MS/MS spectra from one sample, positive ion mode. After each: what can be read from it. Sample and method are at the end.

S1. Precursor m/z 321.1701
dominant | 163.039 [C9H7O3+]	164.071	303.159 [C18H23O4+ (H2O lost)]
major | 135.044 [C8H7O2+]	137.060 [C8H9O2+]	182.081	217.086 [C13H13O3+]	257.153	275.163	285.147
minor | 109.102 [C8H13+]	122.060	181.050 [C9H9O4+]	189.091 [C12H13O2+]
ID: C18H25O5+; most likely C18H24O5 as [M+H]+. No structure assigned. (p = 0.95). It comes off at 136 s.

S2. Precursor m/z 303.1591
dominant | 163.039 [C9H7O3+]
major | 135.044 [C8H7O2+]	181.050 [C9H9O4+]	257.154 [C17H21O2+ (CH2O2 lost)]	285.148 [C18H21O3+ (H2O lost)]	303.158 [C18H23O4+ precursor]
minor | 109.101 [C8H13+]	137.060 [C8H9O2+]	153.055 [C8H9O3+]	189.091 [C12H13O2+]	201.091 [C13H13O2+]	217.087 [C13H13O3+ (C5H10O lost)]	229.086 [C14H13O3+ (C4H10O lost)]	275.165 [C17H23O3+ (CO lost)]
ID: The ion is C18H23O4+. (p = 1.00) May be an in-source fragment of S1. It comes off at 135 s.

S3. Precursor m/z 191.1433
dominant | 191.143 [C13H19O+ precursor]
major | 107.086 [C8H11+ (C5H8O lost)]	173.133 [C13H17+ (H2O lost)]
minor | 83.049 [C5H7O+]	121.101 [C9H13+ (C4H6O lost)]	123.092	131.086 [C10H11+ (C3H8O lost)]	133.101 [C10H13+ (C3H6O lost)]	135.081 [C9H11O+ (C4H8 lost)]	145.101 [C11H13+ (C2H6O lost)]	147.117 [C11H15+ (C2H4O lost)]	149.096 [C10H13O+ (C3H6 lost)]	149.133 [C11H17+ (C2H2O lost)]	158.109 [C12H14+•]
ID: The ion is C13H19O+. (p = 1.00). It comes off at 156 s.

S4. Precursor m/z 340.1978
dominant | 143.107 [C8H15O2+]
major | 97.101 [C7H13+]
minor | 83.086 [C6H11+]	125.096 [C8H13O+]	161.117 [C8H17O3+]
trace | 85.029
ID: C14H30NO8+; most likely C14H26O8 as [M+NH4]+. No structure assigned. Class: Fatty Acyls. (p = 0.98). It comes off at 121 s.

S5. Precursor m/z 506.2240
dominant | 131.049 [C9H7O+]
major | 163.076 [C10H11O2+]
minor | 85.029 [C4H5O2+]	87.044 [C4H7O2+]	97.029 [C5H5O2+]	103.054 [C8H7+]	115.039 [C5H7O3+]	133.050 [C5H9O4+]
trace | 150.076 [C5H12NO4+]
ID: C22H36NO12+; most likely C22H32O12 as [M+NH4]+. No structure assigned. (p = 0.94). It comes off at 144 s.
Chance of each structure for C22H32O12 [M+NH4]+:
- COc1cc(C=CCO)ccc1OC1OC(COC2OC(C)C(O)C(O)C2O)C(O)C(O)C1O: 0.19
- not listed: 0.81

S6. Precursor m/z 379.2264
dominant | 240.196 [C14H26NO2+]	258.206 [C14H28NO3+]
major | 316.195 [C16H30NO3S+ (CH5NO2 lost)]	379.226 [C17H35N2O5S+ precursor]
minor | 81.070 [C6H9+]	95.086 [C7H11+]	121.102 [C9H13+]	161.133 [C12H17+]	181.123 [C11H17O2+]	203.053 [C12H11OS+]	228.196 [C13H26NO2+]	290.179 [C14H28NO3S+ (C3H7NO2 lost)]	361.215 [C17H33N2O4S+ (H2O lost)]	362.200 [C17H32NO5S+ (NH3 lost)]
ID: Ion formula probably C17H35N2O5S+. (p = 0.65). It comes off at 138 s.

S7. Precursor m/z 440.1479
dominant | 301.118 [C16H17N2O4+]
major | 241.097 [C14H13N2O2+]	255.113 [C15H15N2O2+]	259.108 [C14H15N2O3+]	283.108 [C16H15N2O3+]	285.123 [C16H17N2O3+]	317.138 [C18H21O5+]	422.139 [C19H24N3O6S+ (H2O lost)]
minor | 146.027 [C5H8NO2S+]	243.114 [C14H15N2O2+]	302.103	362.118 [C17H20N3O4S+ (C2H6O3 lost)]	404.128 [C19H22N3O5S+ (2 H2O lost)]	423.122 [C19H23N2O7S+ (NH3 lost)]
ID: C19H26N3O7S+; most likely C19H25N3O7S as [M+H]+. No structure assigned. (p = 0.96). It comes off at 120 s.

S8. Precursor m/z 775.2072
dominant | 165.055 [C9H9O3+]	329.066 [C17H13O7+]
major | 163.039 [C9H7O3+]	299.055 [C16H11O6+]	353.066 [C19H13O7+]
minor | 181.050 [C9H9O4+]	309.097 [C15H17O7+]	311.056 [C17H11O6+]	377.066 [C21H13O7+]	383.076 [C20H15O8+]	395.075 [C21H15O8+]	431.095	449.107 [C21H21O11+]
trace | 147.044 [C9H7O2+]
ID: C36H39O19+; most likely C36H38O19 as [M+H]+. No structure assigned. (p = 0.98). It comes off at 145 s.

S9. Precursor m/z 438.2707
dominant | 240.196 [C14H26NO2+]	258.207 [C14H28NO3+]
minor | 161.133 [C12H17+]	206.045 [C10H8NO4+]	276.217 [C14H30NO4+]
trace | 95.085	138.055
ID: C20H40NO9+; most likely C20H39NO9 as [M+H]+. No structure assigned. Class: Fatty Acyls. (p = 0.91). It comes off at 127 s.

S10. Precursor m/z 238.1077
dominant | 150.091 [C9H12NO+ (C3H4O3 lost)]	164.107 [C10H14NO+ (C2H2O3 lost)]	192.102 [C11H14NO2+ (CH2O2 lost)]	238.108 [C12H16NO4+ precursor]
major | 122.096 [C8H12N+]	149.084 [C9H11NO+•]	178.086 [C10H12NO2+ (C2H4O2 lost)]	210.113 [C11H16NO3+ (CO lost)]	220.097 [C12H14NO3+ (H2O lost)]
minor | 121.089 [C8H11N+•]	132.081 [C9H10N+]	146.096 [C10H12N+ (C2H4O4 lost)]	154.050 [C7H8NO3+ (C5H8O lost)]	220.132
ID: C12H16NO4+; most likely C12H15NO4 as [M+H]+. No structure assigned. (p = 0.86). It comes off at 155 s.

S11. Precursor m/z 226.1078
dominant | 120.081 [C8H10N+]	180.102 [C10H14NO2+ (CH2O2 lost)]
major | 226.108 [C11H16NO4+ precursor]
minor | 122.096	138.091 [C8H12NO+ (C3H4O3 lost)]	148.076 [C9H10NO+ (C2H6O3 lost)]	166.086 [C9H12NO2+ (C2H4O2 lost)]	198.112	208.097 [C11H14NO3+ (H2O lost)]
ID: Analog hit: 3-[5-acetyl-4-(carboxymethyl)-1H-pyrrol-3-yl]propanoic acid | CC(=O)c1[nH]cc(CCC(=O)O)c1CC(=O)O | [M+H]+ | delta -13.9793 | +H2 -O. Likely C11H15NO4, observed as [M+H]+. The scaffold is a hypothesis. It comes off at 125 s.

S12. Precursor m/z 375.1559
dominant | 138.091 [C8H12NO+]
major | 120.081 [C8H10N+]	329.150 [C18H21N2O4+ (CH2O2 lost)]
minor | 96.081 [C6H10N+]	110.096 [C7H12N+]	121.089 [C8H11N+•]	210.076 [C10H12NO4+]	347.160 [C18H23N2O5+ (CO lost)]
trace | 166.086	174.091	178.050	196.061 [C9H10NO4+]	357.145	375.154 [C19H23N2O6+ precursor]
ID: C19H23N2O6+; most likely C19H22N2O6 as [M+H]+. No structure assigned. (p = 0.74). It comes off at 135 s.

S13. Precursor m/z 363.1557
dominant | 257.128 [C15H17N2O2+]	285.123 [C16H17N2O3+ (C2H6O3 lost)]	303.135 [C16H19N2O4+ (C2H4O2 lost)]	331.128 [C17H19N2O5+ (CH4O lost)]	363.155 [C18H23N2O6+ precursor]
major | 201.067 [C11H9N2O2+]	313.117 [C17H17N2O4+ (CH6O2 lost)]
minor | 124.076 [C7H10NO+]	183.138 [C11H19O2+]	242.106	275.139 [C15H19N2O3+ (C3H4O3 lost)]	287.102 [C15H15N2O4+ (C3H8O2 lost)]	317.148	345.147
ID: C18H23N2O6+; most likely C18H22N2O6 as [M+H]+. No structure assigned. (p = 0.94). It comes off at 146 s.

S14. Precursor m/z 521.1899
dominant | 272.089 [C13H15NNaO4+]
minor | 106.063 [C5H9NNa+]	161.021 [C7H6NaO3+]
ID: The ion is C26H30N2NaO8+. (p = 0.97). It comes off at 153 s.

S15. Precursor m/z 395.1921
dominant | 111.117 [C8H15+]	129.127 [C8H17O+]
major | 85.029 [C4H5O2+]	87.008 [C3H3O3+]	97.029 [C5H5O2+]	105.018 [C3H5O4+]	109.028 [C6H5O2+]	127.039 [C6H7O3+]
minor | 81.034 [C5H5O+]	99.044 [C5H7O2+]	145.050 [C6H9O4+]	147.138 [C8H19O2+]	159.029 [C6H7O5+]	231.050
ID: C17H31O10+; most likely C17H30O10 as [M+H]+. No structure assigned. Class: Fatty Acyls. (p = 0.97). It comes off at 147 s.

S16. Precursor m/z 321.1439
dominant | 164.071 [C9H10NO2+]	182.081 [C9H12NO3+]
minor | 122.060 [C7H8NO+]	136.076 [C8H10NO+]
ID: The ion is C16H21N2O5+. (p = 0.98). It comes off at 139 s.

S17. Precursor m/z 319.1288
dominant | 255.113 [C15H15N2O2+ (CH2O2 + H2O lost)]	301.118 [C16H17N2O4+ (H2O lost)]
major | 136.076 [C8H10NO+]	283.107 [C16H15N2O3+ (2 H2O lost)]	319.131 [C16H19N2O5+ precursor]
minor | 148.040 [C8H6NO2+]	166.050 [C8H8NO3+]	227.118 [C14H15N2O+ (C2H4O4 lost)]	241.097 [C14H13N2O2+ (C2H6O3 lost)]	273.125 [C15H17N2O3+ (CH2O2 lost)]
trace | 120.045 [C7H6NO+]	122.060 [C7H8NO+]	228.102	270.101
ID: The ion is C16H19N2O5+. (p = 1.00). It comes off at 121 s.

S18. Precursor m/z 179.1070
dominant | 179.107 [C11H15O2+ precursor]
major | 107.086 [C8H11+ (C3H4O2 lost)]	133.101 [C10H13+ (CH2O2 lost)]	161.096 [C11H13O+ (H2O lost)]
minor | 93.070 [C7H9+ (C4H6O2 lost)]	105.070 [C8H9+ (C3H6O2 lost)]
trace | 109.065 [C7H9O+ (C4H6O lost)]	109.101 [C8H13+ (C3H2O2 lost)]	121.065 [C8H9O+ (C3H6O lost)]	121.101 [C9H13+ (C2H2O2 lost)]	123.117 [C9H15+ (C2O2 lost)]	137.060 [C8H9O2+ (C3H6 lost)]	147.044	161.133
ID: The ion is C11H15O2+. (p = 1.00). It comes off at 151 s.

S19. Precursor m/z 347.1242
dominant | 347.124 [C17H19N2O6+ precursor]
major | 226.087 [C14H12NO2+]	241.097 [C14H13N2O2+]	287.103 [C15H15N2O4+ (C2H4O2 lost)]	301.118 [C16H17N2O4+ (CH2O2 lost)]
minor | 138.055 [C7H8NO2+]	164.071 [C9H10NO2+]	166.050 [C8H8NO3+]	182.082 [C9H12NO3+]	268.097 [C16H14NO3+ (CH5NO3 lost)]	269.092 [C15H13N2O3+ (C2H6O3 lost)]	283.107 [C16H15N2O3+ (CH2O2 + H2O lost)]	311.101	329.113 [C17H17N2O5+ (H2O lost)]
ID: C17H19N2O6+; most likely C17H18N2O6 as [M+H]+. No structure assigned. (p = 0.81). It comes off at 123 s.

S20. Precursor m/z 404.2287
dominant | 207.138 [C13H19O2+]
major | 133.101 [C10H13+]	189.127 [C13H17O+]	225.149 [C13H21O3+]
minor | 105.070 [C8H9+]	121.101 [C9H13+]	123.044	137.096	147.117 [C11H15+]	161.133 [C12H17+]	163.112	171.117 [C13H15+]
trace | 107.086 [C8H11+]	174.104
ID: Level 3: related to the [M+NH4]+ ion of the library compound, CC(=O)CCC1=C(C)C(OC2OC(CO)C(O)C(O)C2O)C(O)CC1(C)C, with -H2 (-2.0157 Da). Ion C19H34NO8+, neutral C19H30O8. The scaffold is a hypothesis. It comes off at 135 s.

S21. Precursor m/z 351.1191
dominant | 180.066 [C9H10NO3+]	198.076 [C9H12NO4+]	333.108 [C16H17N2O6+ (H2O lost)]
major | 302.089 [C15H14N2O5+•]	303.098 [C15H15N2O5+ (CH4O2 lost)]	351.119 [C16H19N2O7+ precursor]
minor | 139.039 [C7H7O3+]	148.075 [C9H10NO+]	166.087 [C9H12NO2+]	171.138	194.081 [C10H12NO3+]	287.103 [C15H15N2O4+ (CH2O2 + H2O lost)]	301.118	315.096 [C16H15N2O5+ (2 H2O lost)]
ID: The ion is C16H19N2O7+. (p = 0.99). It comes off at 128 s.

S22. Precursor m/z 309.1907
dominant | 111.117 [C8H15+]	129.127 [C8H17O+]
minor | 85.029 [C4H5O2+]
trace | 147.044	147.138 [C8H19O2+]
ID: C14H29O7+; most likely C14H28O7 as [M+H]+. No structure assigned. Class: Fatty Acyls. (p = 0.97). It comes off at 124 s.

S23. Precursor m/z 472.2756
dominant | 143.143 [C9H19O+]
major | 83.086 [C6H11+]
minor | 85.029 [C4H5O2+]	97.029 [C5H5O2+]	115.039 [C5H7O3+]	125.133 [C9H17+]	127.039 [C6H7O3+]	133.049 [C5H9O4+]	145.049 [C6H9O4+]	161.154 [C9H21O2+]	207.065 [C11H11O4+]
trace | 143.119	175.039
ID: C20H42NO11+; most likely C20H38O11 as [M+NH4]+. No structure assigned. Class: Fatty Acyls. (p = 0.98). It comes off at 140 s.

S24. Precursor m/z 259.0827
dominant | 259.083 [C12H11N4O3+ precursor]
major | 188.082 [C10H10N3O+ (C2HNO2 lost)]
minor | 232.072 [C11H10N3O3+ (HCN lost)]
trace | 161.071 [C9H9N2O+ (C3H2N2O2 lost)]	190.098	214.061 [C11H8N3O2+ (CH3NO lost)]	216.077 [C11H10N3O2+ (HNCO lost)]	234.088
ID: C12H11N4O3+; most likely C12H10N4O3 as [M+H]+. No structure assigned. Class: Pteridines and derivatives. (p = 0.96). It comes off at 133 s.
Chance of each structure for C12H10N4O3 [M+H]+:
- 8-methoxy-7-methyl-1H-benzo[g]pteridine-2,4-dione, COc1cc2nc3[nH]c(=O)[nH]c(=O)c3nc2cc1C: 0.09
- 11-hydroxylumichrome, Cc1cc2nc3[nH]c(=O)[nH]c(=O)c3nc2cc1CO: 0.07
- not listed: 0.84

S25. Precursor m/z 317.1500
dominant | 146.060 [C9H8NO+]	164.071 [C9H10NO2+]	166.087 [C9H12NO2+]	299.138
major | 136.076 [C8H10NO+]	138.092 [C8H12NO+]	229.133 [C14H17N2O+ (C3H4O3 lost)]	271.107 [C15H15N2O3+ (C2H6O lost)]	271.146
minor | 108.081 [C7H10N+]	110.096 [C7H12N+]	229.098 [C13H13N2O2+ (C4H8O2 lost)]	289.155 [C16H21N2O3+ (CO lost)]	317.149 [C17H21N2O4+ precursor]
ID: The ion is C17H21N2O4+. (p = 0.99). It comes off at 142 s.

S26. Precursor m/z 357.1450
dominant | 204.066 [C11H10NO3+]
major | 172.039 [C10H6NO2+]
trace | 144.044 [C9H6NO+]	211.133
ID: C19H21N2O5+; most likely C19H20N2O5 as [M+H]+. No structure assigned. (p = 0.75). It comes off at 152 s.

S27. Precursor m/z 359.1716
dominant | 197.117 [C11H17O3+]
minor | 85.029 [C4H5O2+]	107.086 [C8H11+]	133.101 [C10H13+]	151.112 [C10H15O+]	167.107 [C10H15O2+]	179.107 [C11H15O2+]
ID: C17H27O8+; most likely C17H26O8 as [M+H]+. No structure assigned. (p = 0.99). It comes off at 132 s.

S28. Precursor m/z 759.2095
dominant | 165.055 [C9H9O3+]	313.070 [C17H13O6+]
major | 283.060 [C16H11O5+]
minor | 161.060 [C10H9O2+]	207.065 [C11H11O4+]	208.068	329.066 [C17H13O7+]	337.071 [C19H13O6+]	367.083 [C20H15O7+]	379.081 [C21H15O7+]	397.092 [C21H17O8+]	415.102 [C21H19O9+]
trace | 147.044 [C9H7O2+]	163.039 [C9H7O3+]
ID: C36H39O18+; most likely C36H38O18 as [M+H]+. No structure assigned. (p = 0.97). It comes off at 157 s.

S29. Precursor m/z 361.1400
dominant | 166.087 [C9H12NO2+]	190.050 [C10H8NO3+]	301.118 [C16H17N2O4+ (C2H4O2 lost)]
major | 138.091 [C8H12NO+]	146.060 [C9H8NO+]	148.039 [C8H6NO2+]	299.139 [C17H19N2O3+ (CH2O3 lost)]
minor | 110.097 [C7H12N+]	136.076 [C8H10NO+]	164.071 [C9H10NO2+]	166.050 [C8H8NO3+]	255.113 [C15H15N2O2+]	273.123 [C15H17N2O3+ (C3H4O3 lost)]	283.108 [C16H15N2O3+ (C2H6O3 lost)]
ID: C18H21N2O6+; most likely C18H20N2O6 as [M+H]+. No structure assigned. (p = 0.96). It comes off at 143 s.

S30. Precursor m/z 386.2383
dominant | 131.107 [C7H15O2+]	207.159 [C10H23O4+]
minor | 85.028 [C4H5O2+]	117.091 [C6H13O2+]
trace | 127.039	189.149	224.135
ID: C16H36NO9+; most likely C16H32O9 as [M+NH4]+. No structure assigned. (p = 0.99). It comes off at 125 s.

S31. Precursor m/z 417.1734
dominant | 417.173 [C17H30NaO10+ precursor]
major | 373.184 [C16H30NaO8+ (CO2 lost)]
minor | 227.053 [C8H12NaO6+]	331.173 [C14H28NaO7+ (C3H2O3 lost)]
trace | 169.121 [C8H18NaO2+]	271.042 [C9H12NaO8+]	355.173 [C16H28NaO7+ (CH2O3 lost)]
ID: C17H30NaO10+; most likely C17H30O10 as [M+Na]+. No structure assigned. Class: Fatty Acyls. (p = 0.98). It comes off at 147 s.

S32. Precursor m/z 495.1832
dominant | 495.184 [C22H32NaO11+ precursor]
major | 451.194 [C21H32NaO9+ (CO2 lost)]
minor | 409.183 [C19H30NaO8+ (C3H2O3 lost)]
trace | 105.070 [C8H9+]	133.100	194.126	247.130	433.184 [C21H30NaO8+ (CH2O3 lost)]
ID: C22H32NaO11+; most likely C22H32O11 as [M+Na]+. No structure assigned. (p = 0.95). It comes off at 156 s.

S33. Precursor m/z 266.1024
dominant | 130.086 [C6H12NO2+]	137.023 [C7H5O3+]
minor | 84.081 [C5H10N+]
ID: C13H16NO5+; most likely C13H15NO5 as [M+H]+. No structure assigned. (p = 1.00). It comes off at 139 s.
Chance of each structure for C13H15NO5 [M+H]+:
- 1-(2,4-dihydroxybenzoyl)piperidine-2-carboxylic acid, O=C(O)C1CCCCN1C(=O)c1ccc(O)cc1O: 0.16
- 1-(2,5-dihydroxybenzoyl)piperidine-2-carboxylic acid, O=C(O)C1CCCCN1C(=O)c1cc(O)ccc1O: 0.04
- CC1(C(=O)O)CCCN1C(=O)c1ccc(O)cc1O: 0.04
- 1-(2,3-dihydroxybenzoyl)piperidine-2-carboxylic acid, O=C(O)C1CCCCN1C(=O)c1cccc(O)c1O: 0.04
- not listed: 0.72

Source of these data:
Sample origin: Cucumis melo
Instrument: Q Exactive
Study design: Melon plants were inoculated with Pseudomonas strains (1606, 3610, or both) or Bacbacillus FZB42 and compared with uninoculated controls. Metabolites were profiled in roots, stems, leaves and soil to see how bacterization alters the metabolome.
Material: leaf 6
Treatment: Bacillus FZB42
Project: bacterized plants
MassIVE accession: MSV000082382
